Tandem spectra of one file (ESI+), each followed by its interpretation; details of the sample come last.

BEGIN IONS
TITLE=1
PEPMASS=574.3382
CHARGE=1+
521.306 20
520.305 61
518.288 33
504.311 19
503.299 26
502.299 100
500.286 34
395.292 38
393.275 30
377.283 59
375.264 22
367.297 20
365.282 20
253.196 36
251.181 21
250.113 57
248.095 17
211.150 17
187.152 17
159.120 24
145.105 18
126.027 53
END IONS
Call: Likely formula C29H51NO8S ([M+H]+, ion C29H52NO8S+). Observed at 4.4 min.
Peak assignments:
m/z 503.299 C26H47O7S+
m/z 502.299 C29H44NO4S+
m/z 395.292 C27H39O2+
m/z 393.275 C27H37O2+
m/z 375.264 C27H35O+
m/z 367.297 C26H39O+
m/z 365.282 C26H37O+
m/z 248.095 C10H18NO4S+
m/z 211.150 C13H23S+
m/z 187.152 C11H23S+
m/z 159.120 C9H19S+
m/z 145.105 C8H17S+

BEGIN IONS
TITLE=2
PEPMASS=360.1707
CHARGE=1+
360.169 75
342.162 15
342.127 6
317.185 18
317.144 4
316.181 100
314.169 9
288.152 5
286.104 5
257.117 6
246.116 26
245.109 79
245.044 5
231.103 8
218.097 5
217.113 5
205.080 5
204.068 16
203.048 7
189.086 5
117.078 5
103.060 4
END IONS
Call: Enrofloxacin, CCN1CCN(c2cc3c(cc2F)c(=O)c(C(=O)O)cn3C2CC2)CC1 or a close isomer (C19H22FN3O3, [M+H]+). Observed at 2.9 min.
Possible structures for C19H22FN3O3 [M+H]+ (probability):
Enrofloxacin, CCN1CCN(c2cc3c(cc2F)c(=O)c(C(=O)O)cn3C2CC2)CC1, p=48%
Grepafloxacin, Cc1c(F)c(N2CCNC(C)C2)cc2c1c(=O)c(C(=O)O)cn2C1CC1, p=22%
CCN1CCN(c2cc3c(c(C(=O)O)c2F)c(=O)ccn3C2CC2)CC1, p=4%
not listed, p=26%
Peak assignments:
m/z 360.169 C19H23FN3O3+ (precursor)
m/z 342.162 C19H21FN3O2+
m/z 316.181 C18H23FN3O+
m/z 288.152 C16H19FN3O+
m/z 257.117 C16H17O3+
m/z 231.103 C14H15O3+
m/z 217.113 C13H14FN2+

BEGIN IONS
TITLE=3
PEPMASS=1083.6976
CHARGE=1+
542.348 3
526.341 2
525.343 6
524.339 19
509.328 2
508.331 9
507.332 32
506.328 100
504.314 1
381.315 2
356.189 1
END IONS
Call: Composition C58H103N2O12S2+; not identified further. Observed at 5.2 min.
Possible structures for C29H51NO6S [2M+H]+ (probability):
3alpha,7alpha-dihydroxy-5beta-cholestan-26-oyl taurine, CC(CCCC(C)C1CCC2C3C(O)CC4CC(O)CCC4(C)C3CCC12C)C(=O)NCCS(=O)(=O)O, p=30%
not listed, p=70%

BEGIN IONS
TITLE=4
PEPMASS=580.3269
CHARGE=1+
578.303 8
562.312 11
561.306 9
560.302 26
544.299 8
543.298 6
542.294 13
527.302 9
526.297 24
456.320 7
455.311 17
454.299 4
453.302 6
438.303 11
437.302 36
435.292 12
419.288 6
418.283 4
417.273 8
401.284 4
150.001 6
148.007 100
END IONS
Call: Likely formula C29H51NO7S ([M+Na]+, ion C29H51NNaO7S+). Observed at 4.6 min.
Possible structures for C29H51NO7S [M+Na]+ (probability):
CC(CCCC(C)C1CCC2C3C(O)CC4CC(O)CCC4(C)C3CC(O)C12C)C(=O)NCCS(=O)(=O)O, p=16%
CC(CCCC(C)C1CCC2C3C(O)CC4CC(O)CC(O)C4(C)C3CCC12C)C(=O)NCCS(=O)(=O)O, p=5%
not listed, p=79%
Peak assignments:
m/z 562.312 C29H49NNaO6S+
m/z 455.311 C27H44NaO4+
m/z 148.007 C4H6NO3S+

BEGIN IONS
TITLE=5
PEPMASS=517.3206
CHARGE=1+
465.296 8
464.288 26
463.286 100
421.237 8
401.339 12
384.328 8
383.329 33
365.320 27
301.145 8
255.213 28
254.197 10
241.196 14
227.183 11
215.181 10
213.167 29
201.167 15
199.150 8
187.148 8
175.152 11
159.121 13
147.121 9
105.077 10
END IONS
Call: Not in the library, but it fragments like 5beta-Cholestane-3alpha,7alpha,12alpha,26-tetrol (CC(CO)CCCC(C)C1CCC2C3C(O)CC4CC(O)CCC4(C)C3CC(O)C12C) offset by +79.9568 = +O3S. Likely C27H48O7S, observed as [M+H]+. Treat the relationship as a lead only. Observed at 5.5 min.
Peak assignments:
m/z 463.286 C27H43O4S+
m/z 365.320 C24H45S+
m/z 255.213 C16H31S+
m/z 227.183 C14H27S+
m/z 215.181 C13H27S+
m/z 213.167 C13H25S+
m/z 201.167 C12H25S+
m/z 199.150 C12H23S+
m/z 187.148 C14H19+
m/z 175.152 C10H23S+
m/z 159.121 C9H19S+
m/z 147.121 C8H19S+

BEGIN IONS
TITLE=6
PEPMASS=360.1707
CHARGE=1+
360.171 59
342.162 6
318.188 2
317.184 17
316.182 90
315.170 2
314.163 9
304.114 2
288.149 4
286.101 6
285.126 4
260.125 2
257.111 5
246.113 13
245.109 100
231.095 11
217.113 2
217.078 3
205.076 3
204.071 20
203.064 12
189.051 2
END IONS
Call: [M+H]+ of Enrofloxacin (C19H22FN3O3); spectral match. CCN1CCN(c2cc3c(cc2F)c(=O)c(C(=O)O)cn3C2CC2)CC1. Observed at 3.0 min.
Peak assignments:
m/z 360.171 C19H23FN3O3+ (precursor)
m/z 342.162 C19H21FN3O2+
m/z 316.182 C18H23FN3O+
m/z 245.109 C14H14FN2O+
m/z 217.113 C13H14FN2+
m/z 217.078 C12H10FN2O+

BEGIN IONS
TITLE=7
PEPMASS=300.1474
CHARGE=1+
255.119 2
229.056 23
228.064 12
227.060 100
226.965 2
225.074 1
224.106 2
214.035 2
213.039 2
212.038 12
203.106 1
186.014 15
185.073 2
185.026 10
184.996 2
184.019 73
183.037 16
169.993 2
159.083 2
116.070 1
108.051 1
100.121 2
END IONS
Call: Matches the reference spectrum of Metoclopramide. Formula C14H22ClN3O2, ion [M+H]+, structure C(CN(CC)CC)NC(=O)c1cc(Cl)c(N)cc1OC. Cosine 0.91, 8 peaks. Observed at 2.9 min.
Peak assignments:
m/z 227.060 C10H12ClN2O2+ from *CCNC(=O)c1cc(Cl)c(N)cc1OC

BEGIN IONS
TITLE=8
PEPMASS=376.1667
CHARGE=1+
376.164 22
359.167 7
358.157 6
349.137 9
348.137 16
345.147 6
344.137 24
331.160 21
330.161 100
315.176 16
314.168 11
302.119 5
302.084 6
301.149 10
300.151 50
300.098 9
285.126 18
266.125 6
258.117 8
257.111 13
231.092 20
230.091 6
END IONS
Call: Likely formula C19H22FN3O4 ([M+H]+, ion C19H23FN3O4+). Observed at 3.1 min.
Possible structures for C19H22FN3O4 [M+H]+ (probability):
CC[N+]1([O-])CCN(c2cc3c(cc2F)c(=O)c(C(=O)O)cn3C2CC2)CC1, p=38%
CC1CCc2c(N3CC[N+](C)([O-])CC3)c(F)cc3c(=O)c(C(=O)O)cn1c23 (in silico), p=4%
not listed, p=58%
Peak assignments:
m/z 376.164 C19H23FN3O4+ (precursor)
m/z 358.157 C19H21FN3O3+
m/z 348.137 C17H19FN3O4+
m/z 344.137 C18H19FN3O3+
m/z 330.161 C18H21FN3O2+
m/z 314.168 C18H21FN3O+
m/z 302.119 C17H17FNO3+
m/z 302.084 C16H13FNO4+
m/z 300.151 C17H19FN3O+
m/z 300.098 C15H14N3O4+

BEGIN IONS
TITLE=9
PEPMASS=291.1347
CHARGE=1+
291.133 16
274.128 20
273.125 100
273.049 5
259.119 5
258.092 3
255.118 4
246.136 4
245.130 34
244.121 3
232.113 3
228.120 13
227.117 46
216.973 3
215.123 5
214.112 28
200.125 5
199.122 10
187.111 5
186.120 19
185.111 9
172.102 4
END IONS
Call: Likely formula C15H18N2O4 ([M+H]+, ion C15H19N2O4+). Observed at 1.6 min.
Peak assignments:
m/z 291.133 C15H19N2O4+ (precursor)
m/z 273.125 C15H17N2O3+
m/z 245.130 C14H17N2O2+
m/z 227.117 C14H15N2O+
m/z 199.122 C13H15N2+
m/z 187.111 C13H15O+

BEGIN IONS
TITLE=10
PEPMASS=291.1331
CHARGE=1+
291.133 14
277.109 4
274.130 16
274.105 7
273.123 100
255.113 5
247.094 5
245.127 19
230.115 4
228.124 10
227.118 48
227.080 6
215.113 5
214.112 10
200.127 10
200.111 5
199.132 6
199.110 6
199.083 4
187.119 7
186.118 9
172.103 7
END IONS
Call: Likely formula C15H18N2O4 ([M+H]+, ion C15H19N2O4+). Observed at 1.4 min.
Peak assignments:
m/z 291.133 C15H19N2O4+ (precursor)
m/z 274.105 C15H16NO4+
m/z 273.123 C15H17N2O3+
m/z 255.113 C15H15N2O2+
m/z 247.094 C14H15O4+
m/z 245.127 C14H17N2O2+
m/z 230.115 C14H16NO2+
m/z 227.118 C14H15N2O+
m/z 227.080 C13H11N2O2+
m/z 199.110 C14H15O+

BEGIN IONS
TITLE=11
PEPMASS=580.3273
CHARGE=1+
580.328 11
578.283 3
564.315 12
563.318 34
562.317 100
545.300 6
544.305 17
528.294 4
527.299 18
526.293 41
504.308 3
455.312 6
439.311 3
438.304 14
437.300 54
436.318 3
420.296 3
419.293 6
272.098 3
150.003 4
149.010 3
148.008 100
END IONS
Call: Likely formula C29H51NO7S ([M+Na]+, ion C29H51NNaO7S+). Observed at 4.8 min.
Possible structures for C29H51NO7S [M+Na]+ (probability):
CC(CCCC(C)C1CCC2C3C(O)CC4CC(O)CCC4(C)C3CC(O)C12C)C(=O)NCCS(=O)(=O)O, p=30%
not listed, p=70%
Peak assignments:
m/z 580.328 C29H51NNaO7S+ (precursor)
m/z 562.317 C29H49NNaO6S+
m/z 150.003 C3H4NO6+

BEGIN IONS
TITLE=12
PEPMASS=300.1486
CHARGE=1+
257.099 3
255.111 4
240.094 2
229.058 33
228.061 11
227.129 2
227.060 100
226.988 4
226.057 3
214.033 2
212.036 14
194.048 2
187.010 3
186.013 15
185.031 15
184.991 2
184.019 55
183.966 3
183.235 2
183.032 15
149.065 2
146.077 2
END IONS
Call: Neutral formula C14H22ClN3O2 ([M+H]+); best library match Metoclopramide, SMILES CCN(CC)CCNC(=O)c1cc(Cl)c(N)cc1OC. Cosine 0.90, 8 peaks. Observed at 2.8 min.
Peak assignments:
m/z 227.060 C10H12ClN2O2+ from *CCNC(=O)c1cc(Cl)c(N)cc1OC
m/z 183.032 C8H8ClN2O+

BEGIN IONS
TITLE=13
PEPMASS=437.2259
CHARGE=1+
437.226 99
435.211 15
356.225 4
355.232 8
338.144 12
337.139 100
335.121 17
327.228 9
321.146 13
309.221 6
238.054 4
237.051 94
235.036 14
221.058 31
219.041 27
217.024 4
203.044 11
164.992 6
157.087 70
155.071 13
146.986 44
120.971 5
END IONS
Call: Likely formula C18H39O8P ([M+Na]+, ion C18H39NaO8P+). Observed at 5.3 min.
Possible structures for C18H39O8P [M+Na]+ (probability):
bis(2-butoxyethyl) 2-(4-hydroxybutoxy)ethyl phosphate, CCCCOCCOP(=O)(OCCOCCCC)OCCOCCCCO, p=36%
bis(2-butoxyethyl) 2-(3-hydroxybutoxy)ethyl phosphate, CCCCOCCOP(=O)(OCCOCCCC)OCCOCCC(C)O, p=25%
bis(2-butoxyethyl) 2-(2-hydroxybutoxy)ethyl phosphate, CCCCOCCOP(=O)(OCCOCCCC)OCCOCC(O)CC (in silico), p=4%
not listed, p=35%
Peak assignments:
m/z 437.226 C18H39NaO8P+ (precursor)
m/z 337.139 C12H27NaO7P+
m/z 335.121 C12H25NaO7P+
m/z 327.228 C15H36O5P+
m/z 321.146 C12H27NaO6P+
m/z 309.221 C15H34O4P+
m/z 203.044 C6H13NaO4P+
m/z 164.992 C2H7NaO5P+
m/z 157.087 C8H13O3+
m/z 155.071 C8H11O3+

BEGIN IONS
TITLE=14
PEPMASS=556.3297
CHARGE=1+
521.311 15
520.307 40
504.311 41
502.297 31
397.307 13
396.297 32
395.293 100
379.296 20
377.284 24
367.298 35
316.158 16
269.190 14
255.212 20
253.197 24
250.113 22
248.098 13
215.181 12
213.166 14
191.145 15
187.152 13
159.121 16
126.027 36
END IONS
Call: Composition C29H50NO7S+; not identified further. Observed at 4.6 min.
Peak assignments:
m/z 520.307 C29H46NO5S+
m/z 502.297 C29H44NO4S+
m/z 397.307 C27H41O2+
m/z 395.293 C27H39O2+
m/z 379.296 C27H39O+
m/z 367.298 C26H39O+
m/z 316.158 C15H26NO4S+
m/z 250.113 C10H20NO4S+
m/z 213.166 C13H25S+
m/z 191.145 C10H23OS+
m/z 187.152 C11H23S+
m/z 159.121 C9H19S+

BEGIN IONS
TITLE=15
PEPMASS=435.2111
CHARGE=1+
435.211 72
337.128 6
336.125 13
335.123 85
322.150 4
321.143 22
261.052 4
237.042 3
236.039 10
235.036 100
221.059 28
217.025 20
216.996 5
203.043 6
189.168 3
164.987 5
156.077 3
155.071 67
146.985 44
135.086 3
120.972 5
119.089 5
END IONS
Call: Level 3: related to the [M+Na]+ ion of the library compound, CCCCOCCOP(=O)(OCCOCCCC)OCCOCCC(C)O, with -H2 (-2.0157 Da). Likely C18H37O8P, observed as [M+Na]+. Likely change: two fewer hydrogens (one more ring or double bond). The formula is firmer than the structure. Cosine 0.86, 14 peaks. Observed at 5.4 min.
Peak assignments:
m/z 435.211 C18H37NaO8P+ (precursor)
m/z 335.123 C12H25NaO7P+
m/z 203.043 C6H13NaO4P+
m/z 155.071 C8H11O3+
m/z 146.985 C4H4O4P+

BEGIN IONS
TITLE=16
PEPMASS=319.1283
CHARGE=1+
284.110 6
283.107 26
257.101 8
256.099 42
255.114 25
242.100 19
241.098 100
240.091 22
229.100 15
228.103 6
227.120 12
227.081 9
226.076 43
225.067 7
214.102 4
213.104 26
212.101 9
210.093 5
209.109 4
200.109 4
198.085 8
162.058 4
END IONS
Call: Likely formula C16H18N2O5 ([M+H]+, ion C16H19N2O5+). Observed at 3.3 min.
Possible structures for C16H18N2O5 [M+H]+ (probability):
C=CC1=C(C)C(O)(C=C2NC(=O)C(CCC(=O)O)=C2C)NC1=O, p=10%
C=CC1=C(C)C(=O)NC1(O)C=C1NC(=O)C(CCC(=O)O)=C1C, p=8%
C=CC1=C(C)C(=O)NC1=CC1(O)NC(=O)C(CCC(=O)O)=C1C, p=5%
not listed, p=77%
Peak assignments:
m/z 283.107 C16H15N2O3+
m/z 256.099 C15H14NO3+
m/z 255.114 C15H15N2O2+
m/z 241.098 C14H13N2O2+
m/z 228.103 C14H14NO2+
m/z 225.067 C13H9N2O2+

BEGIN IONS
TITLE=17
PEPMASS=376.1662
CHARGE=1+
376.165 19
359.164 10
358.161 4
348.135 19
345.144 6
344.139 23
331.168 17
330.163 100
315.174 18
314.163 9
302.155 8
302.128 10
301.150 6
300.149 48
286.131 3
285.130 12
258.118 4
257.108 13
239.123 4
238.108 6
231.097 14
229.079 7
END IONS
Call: Likely formula C19H22FN3O4 ([M+H]+, ion C19H23FN3O4+). Likely class: Quinolines and derivatives. Observed at 3.1 min.
Possible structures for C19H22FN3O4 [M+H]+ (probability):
CC[N+]1([O-])CCN(c2cc3c(cc2F)c(=O)c(C(=O)O)cn3C2CC2)CC1, p=38%
CC1CCc2c(N3CC[N+](C)([O-])CC3)c(F)cc3c(=O)c(C(=O)O)cn1c23 (in silico), p=4%
not listed, p=58%
Peak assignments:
m/z 376.165 C19H23FN3O4+ (precursor)
m/z 348.135 C17H19FN3O4+
m/z 344.139 C18H19FN3O3+
m/z 330.163 C18H21FN3O2+
m/z 302.155 C18H21FNO2+
m/z 300.149 C17H19FN3O+
m/z 285.130 C18H18FO2+
m/z 239.123 C17H16F+
m/z 238.108 C12H16NO4+
m/z 229.079 C13H10FN2O+

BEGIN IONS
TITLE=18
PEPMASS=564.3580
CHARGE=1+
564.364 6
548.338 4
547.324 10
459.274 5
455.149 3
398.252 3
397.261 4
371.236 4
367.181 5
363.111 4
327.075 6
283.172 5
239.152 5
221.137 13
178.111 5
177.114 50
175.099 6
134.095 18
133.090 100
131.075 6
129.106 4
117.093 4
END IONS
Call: Composition C24H54NO13+; not identified further. Observed at 3.2 min.
Peak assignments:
m/z 564.364 C24H54NO13+ (precursor)
m/z 221.137 C10H21O5+

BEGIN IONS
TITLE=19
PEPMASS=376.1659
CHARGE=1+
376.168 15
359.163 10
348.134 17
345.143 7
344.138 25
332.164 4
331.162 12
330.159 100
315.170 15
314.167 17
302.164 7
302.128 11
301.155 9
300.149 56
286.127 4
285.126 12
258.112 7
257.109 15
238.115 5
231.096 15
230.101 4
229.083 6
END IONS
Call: Likely formula C19H22FN3O4 ([M+H]+, ion C19H23FN3O4+). Likely class: Quinolines and derivatives. Observed at 3.2 min.
Possible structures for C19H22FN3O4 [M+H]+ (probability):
CC[N+]1([O-])CCN(c2cc3c(cc2F)c(=O)c(C(=O)O)cn3C2CC2)CC1, p=38%
CC1CCc2c(N3CC[N+](C)([O-])CC3)c(F)cc3c(=O)c(C(=O)O)cn1c23 (in silico), p=4%
not listed, p=58%
Peak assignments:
m/z 376.168 C19H23FN3O4+ (precursor)
m/z 348.134 C17H19FN3O4+
m/z 344.138 C18H19FN3O3+
m/z 330.159 C18H21FN3O2+
m/z 315.170 C18H23N2O3+
m/z 314.167 C18H21FN3O+
m/z 302.164 C17H21FN3O+
m/z 300.149 C17H19FN3O+

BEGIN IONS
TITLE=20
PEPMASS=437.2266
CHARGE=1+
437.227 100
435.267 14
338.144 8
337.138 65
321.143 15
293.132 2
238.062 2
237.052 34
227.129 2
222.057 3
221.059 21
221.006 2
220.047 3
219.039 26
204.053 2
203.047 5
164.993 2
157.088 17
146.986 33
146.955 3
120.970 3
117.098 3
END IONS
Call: Likely formula C18H39O8P ([M+Na]+, ion C18H39NaO8P+). Observed at 5.0 min.
Possible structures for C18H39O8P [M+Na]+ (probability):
bis(2-butoxyethyl) 2-(4-hydroxybutoxy)ethyl phosphate, CCCCOCCOP(=O)(OCCOCCCC)OCCOCCCCO, p=36%
bis(2-butoxyethyl) 2-(3-hydroxybutoxy)ethyl phosphate, CCCCOCCOP(=O)(OCCOCCCC)OCCOCCC(C)O, p=25%
bis(2-butoxyethyl) 2-(2-hydroxybutoxy)ethyl phosphate, CCCCOCCOP(=O)(OCCOCCCC)OCCOCC(O)CC (in silico), p=4%
not listed, p=35%
Peak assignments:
m/z 437.227 C18H39NaO8P+ (precursor)
m/z 337.138 C12H27NaO7P+
m/z 321.143 C12H27NaO6P+
m/z 219.039 C6H13NaO5P+

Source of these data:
Source given for the study: animalia
MS platform: maXis
Preparation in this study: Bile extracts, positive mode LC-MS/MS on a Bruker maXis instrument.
Material: bile
Method: positive mode LC-MS/MS, maXis
Study: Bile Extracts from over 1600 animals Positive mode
